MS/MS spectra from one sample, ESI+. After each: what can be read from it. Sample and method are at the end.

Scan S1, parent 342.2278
325.2010 75% [C18H29O5+ (NH3 lost)], 307.1905 100% [C18H27O4+ (H2O + NH3 lost)], 289.1799 80% [C18H25O3+ (2 H2O + NH3 lost)], 271.1693 29% [C18H23O2+ (H9NO3 lost)], 253.1594 9%, 163.1118 10% [C11H15O+], 145.1012 10%, 139.0754 9%, 127.0754 9%, 99.0441 11%
ID: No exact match. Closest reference: Isolactarorufin, CC1(C)CC2C(C1)C(C)(O)C13CC1(COC3=O)C2O ([M+NH4]+ 284.1856), shifted by +58.0419 (+C3H6O). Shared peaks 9, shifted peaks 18. That gives C18H28O5 ([M+NH4]+). The scaffold is a hypothesis. RT = 497 s

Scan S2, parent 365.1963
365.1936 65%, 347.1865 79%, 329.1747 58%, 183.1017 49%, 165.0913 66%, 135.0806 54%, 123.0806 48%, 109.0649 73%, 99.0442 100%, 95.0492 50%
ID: Unassigned. RT = 418 s

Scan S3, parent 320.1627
303.1357 15% [C15H24ClO4+ (NH3 lost)], 285.1256 64% [C15H22ClO3+ (H2O + NH3 lost)], 249.1487 100%, 231.1382 40%, 191.1068 17% [C12H15O2+], 189.1275 26% [C13H17O+], 173.0962 14% [C12H13O+], 167.1068 20% [C10H15O2+], 109.0649 24% [C7H9O+], 99.0441 44% [C5H7O2+]
ID: Ion formula C15H27ClNO4+; adduct and structure open. (p = 0.91). RT = 466 s

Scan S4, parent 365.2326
193.1224 100% [C12H17O2+], 175.1119 66% [C12H15O+], 157.1013 8% [C12H13+], 147.1169 20% [C11H15+], 133.0649 6% [C9H9O+], 121.0648 18% [C8H9O+], 119.0856 8% [C9H11+], 109.0648 10% [C7H9O+], 105.0699 8% [C8H9+], 93.0699 7% [C7H9+]
ID: Ion formula C21H33O5+; adduct and structure open. (p = 0.99). RT = 564 s

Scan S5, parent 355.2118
337.2015 96% [C19H29O5+ (H2O lost)], 319.1905 100% [C19H27O4+ (2 H2O lost)], 301.1799 93% [C19H25O3+ (3 H2O lost)], 283.1696 53% [C19H23O2+ (H8O4 lost)], 193.1225 47% [C12H17O2+], 183.1020 65% [C10H15O3+], 175.1120 54% [C12H15O+], 133.1013 56%, 125.0599 49% [C7H9O2+], 99.0442 48% [C5H7O2+]
ID: Ion C19H31O6+, likely [M+H]+ of C19H30O6; structure open. (p = 0.87). RT = 400 s

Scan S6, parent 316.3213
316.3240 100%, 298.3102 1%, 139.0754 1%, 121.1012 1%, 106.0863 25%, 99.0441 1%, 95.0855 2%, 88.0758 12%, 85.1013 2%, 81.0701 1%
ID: Not annotated. RT = 582 s

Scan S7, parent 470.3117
435.2762 82%, 417.2644 100% [C25H37O5+ (2 H2O + NH3 lost)], 399.2537 57% [C25H35O4+ (H9NO3 lost)], 381.2431 20% [C25H33O3+ (H11NO4 lost)], 183.1018 42% [C10H15O3+], 167.1068 23% [C10H15O2+], 165.0912 27% [C10H13O2+], 133.1012 21%, 109.0649 23% [C7H9O+], 99.0441 44% [C5H7O2+]
ID: Ion C25H44NO7+, likely [M+NH4]+ of C25H40O7; structure open. (p = 0.90). RT = 539 s

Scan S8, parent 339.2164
321.2060 49% [C19H29O4+ (H2O lost)], 303.1960 100% [C19H27O3+ (2 H2O lost)], 285.1852 92% [C19H25O2+ (3 H2O lost)], 267.1745 45% [C19H23O+ (H8O4 lost)], 207.1379 29% [C13H19O2+], 189.1275 33% [C13H17O+], 147.1169 28% [C11H15+], 119.0856 28% [C9H11+], 107.0856 32% [C8H11+], 95.0856 28% [C7H11+]
ID: Ion formula C19H31O5+; adduct and structure open. (p = 0.99). RT = 576 s

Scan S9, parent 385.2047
385.2051 100% [C20H33O5S+ (precursor)], 367.1945 64% [C20H31O4S+ (H2O lost)], 223.1151 36% [C13H19OS+], 183.1018 26% [C10H15O3+], 165.0735 30% [C10H13S+], 133.1013 24%, 109.0649 32% [C7H9O+], 107.0856 24% [C8H11+], 99.0442 35% [C5H7O2+], 93.0700 25% [C7H9+]
ID: Precursor ion composition C20H33O5S+; no structure assigned. RT = 392 s

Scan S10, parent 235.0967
235.0964 43% [C13H15O4+ (precursor)], 217.1222 59%, 217.0864 43% [C13H13O3+ (H2O lost)], 193.0861 46% [C11H13O3+ (C2H2O lost)], 189.0911 68% [C12H13O2+ (CH2O2 lost)], 175.1119 50%, 175.0756 34% [C11H11O2+ (C2H4O2 lost)], 161.0962 39% [C11H13O+ (C2H2O3 lost)], 147.0805 37% [C10H11O+ (C3H4O3 lost)], 123.0441 100% [C7H7O2+]
ID: Ion formula C13H15O4+; adduct and structure open. (p = 1.00). RT = 320 s

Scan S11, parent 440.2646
405.2273 93% [C23H33O6+ (H2O + NH3 lost)], 387.2162 100% [C23H31O5+ (2 H2O + NH3 lost)], 369.2060 47% [C23H29O4+ (H9NO3 lost)], 183.1019 77% [C10H15O3+], 167.1069 45% [C10H15O2+], 165.0912 44% [C10H13O2+], 109.0649 47% [C7H9O+], 107.0856 45% [C8H11+], 99.0441 51% [C5H7O2+], 95.0492 40% [C6H7O+]
ID: Ion C23H38NO7+, likely [M+NH4]+ of C23H34O7; structure open. (p = 0.97). RT = 505 s

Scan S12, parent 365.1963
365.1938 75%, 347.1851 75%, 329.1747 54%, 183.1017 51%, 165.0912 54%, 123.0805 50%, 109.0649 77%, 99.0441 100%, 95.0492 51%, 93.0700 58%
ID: Not annotated. RT = 442 s

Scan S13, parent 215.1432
215.1434 100% [C15H19O+ (precursor)], 197.1326 38% [C15H17+ (H2O lost)], 173.0963 16% [C12H13O+ (C3H6 lost)], 157.1014 22% [C12H13+ (C3H6O lost)], 155.0856 11% [C12H11+ (C3H8O lost)], 123.0805 16%, 119.0856 15% [C9H11+ (C6H8O lost)], 105.0700 11% [C8H9+], 95.0856 11% [C7H11+], 81.0701 12% [C6H9+]
ID: Ion formula C15H19O+; adduct and structure open. Likely class: Prenol lipids. (p = 1.00). RT = 423 s

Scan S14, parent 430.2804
395.2430 13% [C22H35O6+ (H2O + NH3 lost)], 241.1435 100% [C13H21O4+], 223.1329 39% [C13H19O3+], 205.1225 22% [C13H17O2+], 167.1068 11% [C10H15O2+], 145.1012 11%, 107.0856 12% [C8H11+], 99.0441 17% [C5H7O2+], 97.0648 14% [C6H9O+], 95.0856 12% [C7H11+]
ID: Ion C22H40NO7+, likely [M+NH4]+ of C22H36O7; structure open. (p = 0.98). RT = 567 s

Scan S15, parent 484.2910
431.2436 13% [C25H35O6+ (2 H2O + NH3 lost)], 267.1594 100% [C15H23O4+], 249.1487 28% [C15H21O3+], 209.1173 37% [C12H17O3+], 183.1018 24% [C10H15O3+], 167.1068 12% [C10H15O2+], 165.0912 14% [C10H13O2+], 123.0805 10%, 109.0649 11% [C7H9O+], 99.0442 17% [C5H7O2+]
ID: Ion C25H42NO8+, likely [M+NH4]+ of C25H38O8; structure open. (p = 0.96). RT = 480 s

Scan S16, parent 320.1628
303.1359 71% [C15H24ClO4+ (NH3 lost)], 285.1248 38% [C15H22ClO3+ (H2O + NH3 lost)], 249.1488 100%, 231.1382 44%, 191.1068 40% [C12H15O2+], 189.1275 24% [C13H17O+], 171.1170 24% [C13H15+], 139.1119 26% [C9H15O+], 121.1013 53%, 101.0598 41% [C5H9O2+]
ID: Ion formula C15H27ClNO4+; adduct and structure open. (p = 0.91). RT = 519 s

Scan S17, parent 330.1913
295.1542 64% [C16H23O5+ (H2O + NH3 lost)], 277.1439 75% [C16H21O4+ (2 H2O + NH3 lost)], 267.1593 14% [C15H23O4+ (CH5NO2 lost)], 259.1332 23% [C16H19O3+ (H9NO3 lost)], 249.1487 22% [C15H21O3+ (CH7NO3 lost)], 231.1382 18% [C15H19O2+ (CH9NO4 lost)], 183.1017 100% [C10H15O3+], 165.0912 23% [C10H13O2+], 127.0754 15% [C7H11O2+], 99.0441 26% [C5H7O2+]
ID: Ion C16H28NO6+, likely [M+NH4]+ of C16H24O6; structure open. (p = 1.00). RT = 335 s

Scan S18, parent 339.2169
321.2064 84% [C19H29O4+ (H2O lost)], 303.1958 91% [C19H27O3+ (2 H2O lost)], 285.1852 71% [C19H25O2+ (3 H2O lost)], 153.0912 77% [C9H13O2+], 133.1013 63%, 125.0598 100% [C7H9O2+], 111.0806 59% [C7H11O+], 107.0856 78% [C8H11+], 95.0856 56% [C7H11+], 93.0700 66% [C7H9+]
ID: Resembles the [M+H-H2O]+ spectrum of FA 18:2;O3 (m/z 311.2217); the precursor differs by +CO. 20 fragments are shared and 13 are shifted. That gives C19H31O5+. Treat the relationship as a lead only. RT = 553 s

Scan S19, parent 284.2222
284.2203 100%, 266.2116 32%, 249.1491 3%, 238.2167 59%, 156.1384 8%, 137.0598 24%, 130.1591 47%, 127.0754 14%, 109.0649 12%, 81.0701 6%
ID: Not annotated. RT = 555 s

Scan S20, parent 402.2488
367.2119 52% [C20H31O6+ (H2O + NH3 lost)], 349.2012 100% [C20H29O5+ (2 H2O + NH3 lost)], 331.1905 69% [C20H27O4+ (H9NO3 lost)], 223.1330 75% [C13H19O3+], 205.1225 63% [C13H17O2+], 183.1018 53% [C10H15O3+], 167.1069 39% [C10H15O2+], 165.0912 33% [C10H13O2+], 109.0649 42% [C7H9O+], 99.0441 73% [C5H7O2+]
ID: Ion C20H36NO7+, likely [M+NH4]+ of C20H32O7; structure open. (p = 0.90). RT = 330 s

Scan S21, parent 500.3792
309.1885 61%, 291.1780 99%, 235.1148 22%, 217.1047 50%, 183.1018 24% [C10H15O3+], 175.1330 46% [C9H19O3+], 117.0911 100% [C6H13O2+], 115.0754 22% [C6H11O2+], 109.0649 21% [C7H9O+], 99.0441 30% [C5H7O2+]
ID: Ion formula C24H54NO9+; adduct and structure open. Likely class: Organooxygen compounds. (p = 0.99). RT = 478 s

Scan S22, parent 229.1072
211.0965 13% [C11H15O4+ (H2O lost)], 193.1223 13%, 193.0859 12% [C11H13O3+ (2 H2O lost)], 183.1015 38% [C10H15O3+ (CH2O2 lost)], 169.0859 100% [C9H13O3+ (C2H4O2 lost)], 165.0910 16% [C10H13O2+ (CH2O2 + H2O lost)], 141.0909 17% [C8H13O2+ (C3H4O3 lost)], 133.1012 14%, 123.0804 11%, 99.0440 23% [C5H7O2+]
ID: Ion formula C11H17O5+; adduct and structure open. (p = 1.00). RT = 264 s

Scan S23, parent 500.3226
433.2609 42%, 415.2496 36%, 251.1643 100% [C15H23O3+], 183.1019 80% [C10H15O3+], 165.0913 42% [C10H13O2+], 151.1120 43% [C10H15O+], 133.1014 34%, 123.0805 36%, 109.0649 42% [C7H9O+], 99.0442 48% [C5H7O2+]
ID: Ion C26H46NO8+, likely [M+NH4]+ of C26H42O8; structure open. (p = 0.90). RT = 538 s

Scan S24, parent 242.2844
242.2844 100% [C16H36N+ (precursor)], 207.1748 1%, 189.1639 2%, 130.1591 17% [C8H20N+], 113.0598 12%, 109.1012 2%, 95.0856 3%, 95.0492 1%, 85.1013 4% [C6H13+], 81.0701 2%
ID: Ion formula C16H36N+; adduct and structure open. Likely class: Organonitrogen compounds. (p = 1.00). RT = 573 s

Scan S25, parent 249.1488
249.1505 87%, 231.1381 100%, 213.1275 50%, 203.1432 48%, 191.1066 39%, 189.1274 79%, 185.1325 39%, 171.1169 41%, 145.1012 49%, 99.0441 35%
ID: No annotation. RT = 450 s

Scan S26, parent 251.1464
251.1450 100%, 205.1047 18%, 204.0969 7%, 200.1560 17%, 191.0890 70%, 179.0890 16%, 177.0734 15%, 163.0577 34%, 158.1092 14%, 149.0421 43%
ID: No confident match or formula. RT = 576 s

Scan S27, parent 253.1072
253.1061 59% [C13H17O5+ (precursor)], 235.1331 74%, 235.0965 70% [C13H15O4+ (H2O lost)], 217.1220 71%, 217.0865 100% [C13H13O3+ (2 H2O lost)], 207.1017 65% [C12H15O3+ (CH2O2 lost)], 189.0911 89% [C12H13O2+ (CH2O2 + H2O lost)], 119.0493 56% [C8H7O+], 111.0441 54% [C6H7O2+], 99.0441 78% [C5H7O2+]
ID: Ion formula C13H17O5+; adduct and structure open. (p = 0.99). RT = 259 s

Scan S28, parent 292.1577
275.1312 60% [C13H23O4S+ (NH3 lost)], 257.1206 76% [C13H21O3S+ (H2O + NH3 lost)], 239.1099 12% [C13H19O2S+ (2 H2O + NH3 lost)], 181.0682 100% [C10H13OS+], 163.0576 18% [C10H11S+], 147.1169 8% [C11H15+], 147.0804 14% [C10H11O+], 145.1012 16%, 139.0576 20% [C8H11S+], 99.0263 9% [C5H7S+]
ID: Ion formula C13H26NO4S+; adduct and structure open. (p = 0.99). RT = 306 s

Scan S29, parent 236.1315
236.1314 2% [C10H22NO3S+ (precursor)], 219.1050 100% [C10H19O3S+ (NH3 lost)], 201.0943 65% [C10H17O2S+ (H2O + NH3 lost)], 183.0838 3%, 141.0732 4%, 135.1168 45% [C10H15+], 133.1012 4%, 121.1012 5%, 107.0855 6% [C8H11+], 93.0699 6% [C7H9+]
ID: Ion formula C10H22NO3S+; adduct and structure open. (p = 1.00). RT = 271 s

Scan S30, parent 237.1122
237.1122 54% [C13H17O4+ (precursor)], 219.1370 39%, 219.1020 100% [C13H15O3+ (H2O lost)], 191.1067 62% [C12H15O2+ (CH2O2 lost)], 177.0912 74% [C11H13O2+ (C2H4O2 lost)], 173.0963 36% [C12H13O+ (CH2O2 + H2O lost)], 159.0806 28% [C11H11O+ (C2H6O3 lost)], 149.0963 41%, 109.0649 39% [C7H9O+], 99.0441 32% [C5H7O2+]
ID: Level 3: related to the [M+H-H2O]+ ion of artemisinin, CC1CCC2C(C)C(=O)OC3OC4(C)CCC1C32OO4, with -C2H4 (-28.0313 Da). (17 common, 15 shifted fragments) Ion formula C13H17O4+. The scaffold is a hypothesis. RT = 305 s

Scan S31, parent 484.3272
183.1019 56% [C10H15O3+], 167.1068 55% [C10H15O2+], 165.0912 45% [C10H13O2+], 149.0962 45%, 127.0754 49% [C7H11O2+], 123.0805 56%, 109.0649 100% [C7H9O+], 107.0856 49% [C8H11+], 99.0441 73% [C5H7O2+], 95.0856 46% [C7H11+]
ID: Ion C26H46NO7+, likely [M+NH4]+ of C26H42O7; structure open. (p = 0.94). RT = 574 s

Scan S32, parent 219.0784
201.0677 17% [C11H14KO+ (H2O lost)], 183.1017 50%, 165.0911 65% [C10H13O2+ (CH3K lost)], 161.0962 15% [C11H13O+ (H3KO lost)], 147.0804 43% [C10H11O+ (CH5KO lost)], 143.0259 15% [C8H8K+ (C3H8O2 lost)], 123.0804 100%, 119.0856 70% [C9H11+ (C2H5KO2 lost)], 99.0441 48% [C5H7O2+], 95.0855 25% [C7H11+]
ID: Ion formula C11H16KO2+; adduct and structure open. Another ion of the same compound would help confirm this. (p = 0.92). RT = 353 s

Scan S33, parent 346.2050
329.1780 29% [C17H29O4S+ (NH3 lost)], 293.2104 29%, 263.2007 28% [C17H27O2+ (H5NO2S lost)], 245.1902 86% [C17H25O+], 227.1796 30%, 187.1482 52% [C14H19+], 147.1169 29% [C11H15+], 121.1012 100%, 95.0856 34% [C7H11+], 93.0699 28% [C7H9+]
ID: Ion C17H32NO4S+, likely [M+NH4]+ of C17H28O4S; structure open. (p = 0.91). RT = 433 s

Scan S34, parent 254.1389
237.1122 39% [C13H17O4+ (NH3 lost)], 219.1017 100% [C13H15O3+ (H2O + NH3 lost)], 201.0910 73% [C13H13O2+ (2 H2O + NH3 lost)], 173.0962 25% [C12H13O+ (CH7NO3 lost)], 159.0805 18% [C11H11O+ (C2H9NO3 lost)], 145.1012 9%, 135.0804 7%, 122.0726 37% [C8H10O+•], 121.0648 37% [C8H9O+], 93.0699 7% [C7H9+]
ID: Best ion formula, uncertain: C13H20NO4+. (p = 0.53). RT = 340 s

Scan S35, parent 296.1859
279.1592 30% [C16H23O4+ (NH3 lost)], 261.1487 78% [C16H21O3+ (H2O + NH3 lost)], 243.1381 21% [C16H19O2+ (2 H2O + NH3 lost)], 225.1275 6% [C16H17O+ (H9NO3 lost)], 183.1017 100% [C10H15O3+], 165.0911 46% [C10H13O2+], 147.0805 8% [C10H11O+], 137.0961 6% [C9H13O+], 133.1012 17%, 123.0805 11%
ID: Ion C16H26NO4+, likely [M+NH4]+ of C16H22O4; structure open. (p = 0.99). RT = 442 s

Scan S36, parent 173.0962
173.0963 100% [C12H13O+ (precursor)], 158.1051 3%, 158.0728 12% [C11H10O+•], 155.0862 5% [C12H11+ (H2O lost)], 145.1013 12%, 145.0652 3% [C10H9O+ (C2H4 lost)], 131.0856 5% [C10H11+ (C2H2O lost)], 121.1013 4%, 105.0700 3% [C8H9+ (C4H4O lost)], 100.1122 3%
ID: Ion formula C12H13O+; adduct and structure open. (p = 0.99). RT = 482 s

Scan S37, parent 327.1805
291.1588 67% [C17H23O4+ (2 H2O lost)], 273.1489 53% [C17H21O3+ (3 H2O lost)], 267.1595 91% [C15H23O4+ (C2H4O2 lost)], 249.1489 82% [C15H21O3+ (C2H6O3 lost)], 231.1383 53% [C15H19O2+ (C2H8O4 lost)], 183.1018 88% [C10H15O3+], 123.0805 70%, 119.0856 59% [C9H11+], 109.0649 55% [C7H9O+], 99.0441 100% [C5H7O2+]
ID: Ion formula C17H27O6+; adduct and structure open. (p = 0.97). RT = 411 s

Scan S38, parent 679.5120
679.5121 100% [C36H67N6O6+ (precursor)], 661.5016 32% [C36H65N6O5+ (H2O lost)], 548.4175 12% [C30H54N5O4+], 435.3332 13% [C24H43N4O3+], 322.2492 30% [C18H32N3O2+], 228.1597 23% [C12H22NO3+], 226.1916 15% [C12H24N3O+], 209.1650 45% [C12H21N2O+], 114.0915 61% [C6H12NO+], 96.0808 16% [C6H10N+]
ID: Ion formula C36H67N6O6+; adduct and structure open. Likely class: Lactams. (p = 0.90). RT = 310 s

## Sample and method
Source given for the study: environmental samples
Mass spectrometer: Q Exactive
Study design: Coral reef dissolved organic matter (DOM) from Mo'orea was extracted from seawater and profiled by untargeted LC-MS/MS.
Material: seawater DOM (PPL extract)
Method: Q Exactive LC-MS/MS, PPL extract
Setting: coral reef, Mo'orea
Title: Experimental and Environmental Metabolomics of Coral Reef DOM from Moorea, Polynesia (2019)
